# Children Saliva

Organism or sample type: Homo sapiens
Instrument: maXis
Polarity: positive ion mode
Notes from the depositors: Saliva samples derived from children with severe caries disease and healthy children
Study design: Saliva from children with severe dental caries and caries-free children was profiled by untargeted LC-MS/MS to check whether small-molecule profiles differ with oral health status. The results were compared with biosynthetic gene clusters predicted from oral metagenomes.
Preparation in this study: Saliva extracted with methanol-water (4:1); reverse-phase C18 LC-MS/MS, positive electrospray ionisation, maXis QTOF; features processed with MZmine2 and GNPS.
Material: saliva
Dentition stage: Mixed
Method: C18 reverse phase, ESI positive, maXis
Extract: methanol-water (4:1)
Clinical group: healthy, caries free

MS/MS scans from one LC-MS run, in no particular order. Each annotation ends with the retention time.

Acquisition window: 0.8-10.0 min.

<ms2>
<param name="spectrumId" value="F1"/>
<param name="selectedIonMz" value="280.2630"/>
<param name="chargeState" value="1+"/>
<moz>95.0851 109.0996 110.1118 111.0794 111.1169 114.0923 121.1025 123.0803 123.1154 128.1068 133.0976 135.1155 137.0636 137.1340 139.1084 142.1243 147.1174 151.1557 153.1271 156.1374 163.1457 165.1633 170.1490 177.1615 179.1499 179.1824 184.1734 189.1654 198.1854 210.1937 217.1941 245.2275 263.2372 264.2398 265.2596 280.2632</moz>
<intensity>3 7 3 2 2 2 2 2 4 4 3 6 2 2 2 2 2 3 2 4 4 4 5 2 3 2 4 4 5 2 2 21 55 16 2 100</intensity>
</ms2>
The ion is C18H34NO+. Retention time: 6.8 min.
Annotated peaks: m/z 95.0851 C7H11+ loss of C11H23NO | m/z 111.0794 C7H11O+ loss of C11H23N | m/z 114.0923 C6H12NO+ loss of C12H22 | m/z 128.1068 C7H14NO+ loss of C11H20 | m/z 153.1271 C10H17O+ loss of C8H17N | m/z 156.1374 C9H18NO+ loss of C9H16 | m/z 165.1633 C12H21+ loss of C6H13NO | m/z 198.1854 C12H24NO+ loss of C6H10 | m/z 245.2275 C18H29+ loss of H2O + NH3 | m/z 263.2372 C18H31O+ loss of NH3 | m/z 280.2632 C18H34NO+ precursor

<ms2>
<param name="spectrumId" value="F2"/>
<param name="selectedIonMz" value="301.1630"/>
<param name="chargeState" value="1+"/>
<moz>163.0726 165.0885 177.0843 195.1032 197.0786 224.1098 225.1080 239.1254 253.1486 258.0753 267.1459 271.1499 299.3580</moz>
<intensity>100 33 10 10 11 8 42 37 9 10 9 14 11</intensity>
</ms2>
Ion C11H21N6O4+, likely [M+H]+ of C11H20N6O4; structure open. Retention time: 3.0 min.
Annotated peaks: m/z 163.0726 C6H7N6+ loss of C5H14O4 | m/z 165.0885 C6H9N6+ loss of C5H12O4 | m/z 197.0786 C6H9N6O2+ loss of C5H12O2 | m/z 225.1080 C8H13N6O2+ loss of C3H8O2 | m/z 239.1254 C9H15N6O2+ loss of C2H6O2 | m/z 271.1499 C10H19N6O3+ loss of CH2O
Possible structures (probability): 0.18 COCNc1nc(N(CO)COC)nc(N(CO)COC)n1 as [M+H-H2O]+ | 0.07 COCNc1nc(NC(C)=O)nc(N(COC)COC)n1 as [M+H]+ | 0.06 COCN(CO)c1nc(NCO)nc(N(COC)COC)n1 as [M+H-H2O]+ | 0.04 COCNc1nc(N(C)COC)nc(N(C=O)COC)n1 as [M+H]+ | 0.65 other

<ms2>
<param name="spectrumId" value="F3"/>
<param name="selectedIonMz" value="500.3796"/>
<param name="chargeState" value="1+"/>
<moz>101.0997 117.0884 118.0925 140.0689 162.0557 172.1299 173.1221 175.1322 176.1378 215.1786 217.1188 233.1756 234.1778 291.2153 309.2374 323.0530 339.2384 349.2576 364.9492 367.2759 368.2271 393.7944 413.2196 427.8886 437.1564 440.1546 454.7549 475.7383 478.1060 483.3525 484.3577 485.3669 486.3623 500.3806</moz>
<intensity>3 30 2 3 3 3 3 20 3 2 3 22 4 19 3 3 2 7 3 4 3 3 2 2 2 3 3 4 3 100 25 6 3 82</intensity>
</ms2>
The ion is C24H54NO9+. Another ion of the same compound would help confirm this. Retention time: 4.4 min.
Annotated peaks: m/z 175.1322 C9H19O3+ | m/z 233.1756 C12H25O4+ | m/z 483.3525 C24H51O9+ loss of NH3 | m/z 500.3806 C24H54NO9+ precursor

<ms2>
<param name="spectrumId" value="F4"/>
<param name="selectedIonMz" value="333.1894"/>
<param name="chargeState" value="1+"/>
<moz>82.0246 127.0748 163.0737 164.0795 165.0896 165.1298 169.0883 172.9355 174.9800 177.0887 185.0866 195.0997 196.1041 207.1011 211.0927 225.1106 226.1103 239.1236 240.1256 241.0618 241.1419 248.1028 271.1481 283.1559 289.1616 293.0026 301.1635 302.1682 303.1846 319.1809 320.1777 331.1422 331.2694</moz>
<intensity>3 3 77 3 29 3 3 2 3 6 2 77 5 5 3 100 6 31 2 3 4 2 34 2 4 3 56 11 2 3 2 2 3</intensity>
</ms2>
Ion C12H25N6O5+, likely [M+H]+ of C12H24N6O5; structure open. Retention time: 3.0 min.
Annotated peaks: m/z 163.0737 C8H9N3O+• | m/z 165.0896 C8H11N3O+• | m/z 177.0887 C7H9N6+ loss of C5H16O5 | m/z 195.0997 C9H13N3O2+• | m/z 225.1106 C10H15N3O3+• | m/z 239.1236 C9H15N6O2+ loss of C3H10O3 | m/z 301.1635 C11H21N6O4+ loss of CH4O
Possible structures for C12H24N6O5 [M+H]+ (probability): 0.47 COCN(COC)c1nc(NCO)nc(N(COC)COC)n1 | 0.30 COCNc1nc(N(CO)COC)nc(N(COC)COC)n1 | 0.23 other

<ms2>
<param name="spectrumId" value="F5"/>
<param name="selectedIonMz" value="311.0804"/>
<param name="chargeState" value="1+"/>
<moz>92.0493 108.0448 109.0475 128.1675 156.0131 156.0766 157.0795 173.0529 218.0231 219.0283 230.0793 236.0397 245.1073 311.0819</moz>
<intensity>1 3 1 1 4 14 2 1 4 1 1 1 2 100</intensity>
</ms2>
Level 2: Sulfadimethoxine | C12H14N4O4S | [M+H]+ | COc1cc(NS(=O)(=O)c2ccc(N)cc2)nc(OC)n1. Retention time: 3.3 min.
Annotated peaks: m/z 108.0448 C6H6NO+ | m/z 156.0766 C6H10N3O2+ (*Nc1cc(OC)nc(OC)n1) | m/z 218.0231 C6H8N3O4S+ (*S(=O)(=O)Nc1cc(OC)nc(OC)n1) | m/z 311.0819 C12H15N4O4S+ precursor

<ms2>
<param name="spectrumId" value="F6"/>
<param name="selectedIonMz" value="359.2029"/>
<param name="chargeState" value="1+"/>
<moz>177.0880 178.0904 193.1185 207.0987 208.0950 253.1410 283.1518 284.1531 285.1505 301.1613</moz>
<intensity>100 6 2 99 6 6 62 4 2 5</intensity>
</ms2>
The ion is C14H27N6O5+. Class: Organonitrogen compounds. Retention time: 3.9 min.
Annotated peaks: m/z 207.0987 C7H15N2O5+ loss of C7H12N4 | m/z 253.1410 C10H17N6O2+ loss of C4H10O3 | m/z 283.1518 C11H19N6O3+ loss of C3H8O2 | m/z 301.1613 C11H21N6O4+ loss of C3H6O
Possible structures for C14H28N6O6 [M+H-H2O]+ (probability): 0.30 COCN(CO)c1nc(N(COC)COC)nc(N(COC)COC)n1 | 0.70 other

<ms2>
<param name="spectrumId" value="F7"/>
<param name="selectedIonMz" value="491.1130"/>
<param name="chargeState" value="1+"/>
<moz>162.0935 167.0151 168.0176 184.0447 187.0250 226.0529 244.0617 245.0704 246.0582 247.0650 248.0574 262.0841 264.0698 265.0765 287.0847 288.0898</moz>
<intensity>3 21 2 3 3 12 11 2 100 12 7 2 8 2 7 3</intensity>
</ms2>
The ion is C20H25F2N2O6S2+. Class: Benzene and substituted derivatives. Retention time: 3.6 min.

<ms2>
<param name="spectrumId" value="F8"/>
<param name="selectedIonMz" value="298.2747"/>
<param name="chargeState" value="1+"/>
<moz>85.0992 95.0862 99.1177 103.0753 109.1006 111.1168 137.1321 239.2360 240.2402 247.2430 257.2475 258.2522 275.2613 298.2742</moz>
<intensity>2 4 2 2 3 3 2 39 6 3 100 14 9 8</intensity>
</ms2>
The ion is C18H36NO2+. Retention time: 7.6 min.
Annotated peaks: m/z 239.2360 C16H31O+ loss of C2H5NO | m/z 257.2475 C16H33O2+ loss of C2H3N | m/z 298.2742 C18H36NO2+ precursor

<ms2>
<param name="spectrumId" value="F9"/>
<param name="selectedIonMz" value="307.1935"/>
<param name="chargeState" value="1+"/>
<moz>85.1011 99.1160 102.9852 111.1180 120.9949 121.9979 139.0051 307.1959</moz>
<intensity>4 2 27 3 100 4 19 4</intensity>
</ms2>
Ion C15H31O4S+, likely [M+H]+ of C15H30O4S; structure open. Class: Sulfonyls. Retention time: 7.5 min.
Annotated peaks: m/z 102.9852 C3H3O2S+ | m/z 120.9949 C3H5O3S+ loss of C12H26O | m/z 139.0051 C3H7O4S+ loss of C12H24 | m/z 307.1959 C15H31O4S+ precursor

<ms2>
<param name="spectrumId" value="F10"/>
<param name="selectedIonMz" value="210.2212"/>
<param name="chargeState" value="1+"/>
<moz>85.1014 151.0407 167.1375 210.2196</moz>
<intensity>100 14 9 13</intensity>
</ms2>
The ion is C14H28N+. Retention time: 6.5 min.
Annotated peaks: m/z 85.1014 C6H13+ loss of C8H15N | m/z 210.2196 C14H28N+ precursor

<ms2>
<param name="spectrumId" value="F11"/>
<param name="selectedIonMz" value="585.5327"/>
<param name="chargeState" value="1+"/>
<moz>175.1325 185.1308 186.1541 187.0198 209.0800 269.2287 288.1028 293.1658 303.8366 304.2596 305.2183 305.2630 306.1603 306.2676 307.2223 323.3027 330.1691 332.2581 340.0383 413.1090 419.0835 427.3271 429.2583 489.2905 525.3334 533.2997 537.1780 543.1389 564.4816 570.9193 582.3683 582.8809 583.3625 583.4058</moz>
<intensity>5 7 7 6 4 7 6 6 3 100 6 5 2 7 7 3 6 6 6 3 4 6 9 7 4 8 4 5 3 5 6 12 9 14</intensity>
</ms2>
The ion is C36H70N2NaO2+. Another ion of the same compound would help confirm this. Retention time: 7.2 min.
Annotated peaks: m/z 304.2596 C18H35NNaO+ | m/z 305.2183 C16H30N2NaO2+ | m/z 332.2581 C19H35NNaO2+

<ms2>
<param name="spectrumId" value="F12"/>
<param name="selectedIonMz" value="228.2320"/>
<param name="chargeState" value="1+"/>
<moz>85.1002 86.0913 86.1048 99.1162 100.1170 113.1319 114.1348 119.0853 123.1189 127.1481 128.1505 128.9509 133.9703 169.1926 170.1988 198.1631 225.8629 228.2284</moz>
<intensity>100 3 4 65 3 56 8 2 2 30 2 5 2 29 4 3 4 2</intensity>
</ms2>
The ion is C14H30NO+. Retention time: 6.5 min.
Annotated peaks: m/z 85.1002 C6H13+ loss of C8H17NO | m/z 99.1162 C7H15+ loss of C7H15NO | m/z 113.1319 C8H17+ loss of C6H13NO | m/z 127.1481 C9H19+ loss of C5H11NO

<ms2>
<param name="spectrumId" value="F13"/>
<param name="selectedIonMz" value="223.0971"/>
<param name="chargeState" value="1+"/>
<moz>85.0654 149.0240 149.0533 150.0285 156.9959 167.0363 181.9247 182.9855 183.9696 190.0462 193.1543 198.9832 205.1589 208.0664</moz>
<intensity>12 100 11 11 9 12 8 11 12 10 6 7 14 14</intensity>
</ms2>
Ion C12H15O4+, likely [M+H]+ of C12H14O4; structure open. Retention time: 4.2 min.
Annotated peaks: m/z 85.0654 C5H9O+ loss of C7H6O3 | m/z 149.0240 C8H5O3+ loss of C4H10O

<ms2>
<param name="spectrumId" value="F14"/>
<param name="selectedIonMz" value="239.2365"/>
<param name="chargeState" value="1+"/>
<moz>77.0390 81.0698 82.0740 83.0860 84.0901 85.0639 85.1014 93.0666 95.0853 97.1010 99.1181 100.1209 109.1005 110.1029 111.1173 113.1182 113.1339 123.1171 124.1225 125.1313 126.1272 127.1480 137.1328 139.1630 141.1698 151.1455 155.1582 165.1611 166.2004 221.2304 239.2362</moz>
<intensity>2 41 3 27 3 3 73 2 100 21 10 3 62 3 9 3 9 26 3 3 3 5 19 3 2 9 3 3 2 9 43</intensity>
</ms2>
The ion is C16H31O+. Class: Fatty Acyls. Retention time: 7.5 min.
Annotated peaks: m/z 81.0698 C6H9+ loss of C10H22O | m/z 83.0860 C6H11+ loss of C10H20O | m/z 85.1014 C6H13+ loss of C10H18O | m/z 95.0853 C7H11+ loss of C9H20O | m/z 97.1010 C7H13+ loss of C9H18O | m/z 109.1005 C8H13+ loss of C8H18O | m/z 111.1173 C8H15+ loss of C8H16O | m/z 123.1171 C9H15+ loss of C7H16O | m/z 127.1480 C9H19+ loss of C7H12O | m/z 137.1328 C10H17+ loss of C6H14O | m/z 239.2362 C16H31O+ precursor

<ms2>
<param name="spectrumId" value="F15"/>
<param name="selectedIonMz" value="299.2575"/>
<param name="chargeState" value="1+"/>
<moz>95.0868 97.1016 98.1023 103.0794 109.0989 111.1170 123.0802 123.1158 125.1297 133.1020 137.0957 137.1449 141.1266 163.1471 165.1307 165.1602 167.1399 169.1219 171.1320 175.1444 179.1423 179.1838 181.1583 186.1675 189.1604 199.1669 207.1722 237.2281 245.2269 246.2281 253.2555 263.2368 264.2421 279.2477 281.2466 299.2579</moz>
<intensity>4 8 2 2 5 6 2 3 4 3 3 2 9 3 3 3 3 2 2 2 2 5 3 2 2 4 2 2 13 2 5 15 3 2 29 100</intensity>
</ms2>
The ion is C18H35O3+. Retention time: 6.6 min.
Annotated peaks: m/z 97.1016 C7H13+ | m/z 111.1170 C8H15+ loss of C10H20O3 | m/z 123.0802 C8H11O+ loss of C10H24O2 | m/z 123.1158 C9H15+ loss of C9H20O3 | m/z 133.1020 C10H13+ loss of C8H22O3 | m/z 137.0957 C9H13O+ loss of C9H22O2 | m/z 141.1266 C9H17O+ loss of C9H18O2 | m/z 163.1471 C12H19+ loss of C6H16O3 | m/z 169.1219 C10H17O2+ loss of C8H18O | m/z 181.1583 C12H21O+ loss of C6H14O2 | m/z 245.2269 C18H29+ loss of 3 H2O | m/z 263.2368 C18H31O+ loss of 2 H2O | m/z 281.2466 C18H33O2+ loss of H2O | m/z 299.2579 C18H35O3+ precursor
